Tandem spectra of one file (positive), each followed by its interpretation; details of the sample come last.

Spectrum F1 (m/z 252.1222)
252.1230 | 999 (C13H18NO4+ (precursor)) / 224.1277 | 859 (C12H18NO3+) / 151.0387 | 756 (C8H7O3+) / 168.0652 | 553 (C8H10NO3+) / 234.1476 | 446 / 59.0493 | 327 (C3H7O+) /
206.1535 | 287 / 211.0959 | 200 (C11H15O4+) / 191.0700 | 189 (C11H11O3+) / 153.0907 | 176 (C9H13O2+) / 211.0560 | 127 / 111.0440 | 126 (C6H7O2+) /
125.0596 | 117 (C7H9O2+) / 193.0492 | 115 (C10H9O4+) / 206.1172 | 109 (C12H16NO2+) / 133.1010 | 107 (C10H13+) / 128.0704 | 100 / 196.1331 | 98 (C11H18NO2+) /
86.0963 | 94 / 109.1011 | 91 (C8H13+) / 235.1321 | 89 / 234.1219 | 86 / 69.0335 | 84 (C4H5O+) / 234.1084 | 83 /
129.0545 | 80 (C6H9O3+) / 212.1274 | 79 / 233.1158 | 78 / 187.1114 | 73
Annotation?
Best ion formula, uncertain: C13H18NO4+. Another ion of the same compound would help confirm this. Estimated probability 0.81. RT = 3.3 min

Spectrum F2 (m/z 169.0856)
127.0751 | 999 (C7H11O2+) / 151.0751 | 985 (C9H11O2+) / 69.0335 | 790 (C4H5O+) / 169.0858 | 511 (C9H13O3+ (precursor)) / 123.0802 | 258 (C8H11O+) / 113.0595 | 224 (C6H9O2+) /
153.0544 | 212 (C8H9O3+) / 125.0596 | 145 (C7H9O2+) / 114.0184 | 130 / 109.0647 | 114 (C7H9O+) / 81.0697 | 111 (C6H9+) / 143.0701 | 110 (C7H11O3+) /
95.0854 | 94 (C7H11+) / 97.0647 | 73 (C6H9O+) / 109.1010 | 73 / 86.0235 | 73 / 123.1166 | 71 / 150.0646 | 68 /
151.1111 | 66 / 107.0853 | 62 (C8H11+) / 111.0439 | 61 (C6H7O2+) / 152.0702 | 59 / 141.0908 | 56 (C8H13O2+) / 126.0911 | 56 /
128.0788 | 55 / 152.0790 | 53 / 85.0647 | 49 (C5H9O+) / 86.0963 | 47
What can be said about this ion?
Likely formula C9H12O3 ([M+H]+, ion C9H13O3+). Estimated probability 0.94. RT = 3.3 min

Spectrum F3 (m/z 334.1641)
121.0646 | 999 (C8H9O+) / 334.1644 | 200 (C18H24NO5+ (precursor)) / 95.0490 | 164 (C6H7O+) / 161.0594 | 150 (C10H9O2+) / 133.0645 | 132 (C9H9O+) / 105.0697 | 117 (C8H9+) /
270.0645 | 104 / 79.0541 | 85 (C6H7+) / 164.0702 | 85 (C9H10NO2+) / 135.0802 | 80 (C9H11O+) / 83.0490 | 74 (C5H7O+) / 93.0697 | 72 (C7H9+) /
316.1536 | 70 (C18H22NO4+) / 107.0489 | 63 (C7H7O+) / 81.0334 | 56 (C5H5O+) / 135.0439 | 49 (C8H7O2+) / 109.0646 | 47 (C7H9O+) / 123.0438 | 45 (C7H7O2+) /
138.0911 | 42 (C8H12NO+) / 288.0756 | 41 / 81.0697 | 40 (C6H9+) / 122.0678 | 39 / 97.0282 | 38 / 91.0541 | 37 /
75.0440 | 35 / 117.0697 | 33 / 136.0753 | 30 / 57.0337 | 29
Which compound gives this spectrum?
Composition C18H24NO5+; not identified further. Estimated probability 1.00. RT = 3.3 min

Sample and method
Organism or sample type: Alternaria
MS platform: Q Exactive
Study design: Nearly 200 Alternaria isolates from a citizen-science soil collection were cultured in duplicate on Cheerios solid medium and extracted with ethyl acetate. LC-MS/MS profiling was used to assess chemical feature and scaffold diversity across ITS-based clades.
Material: fungal culture extract
Extract: ethyl acetate
Time: 3 weeks
Method: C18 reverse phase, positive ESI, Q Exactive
Dataset: Chemical and Genetic Fungal Diversity
Keywords: LCMS, ALTERNARIA
Accession: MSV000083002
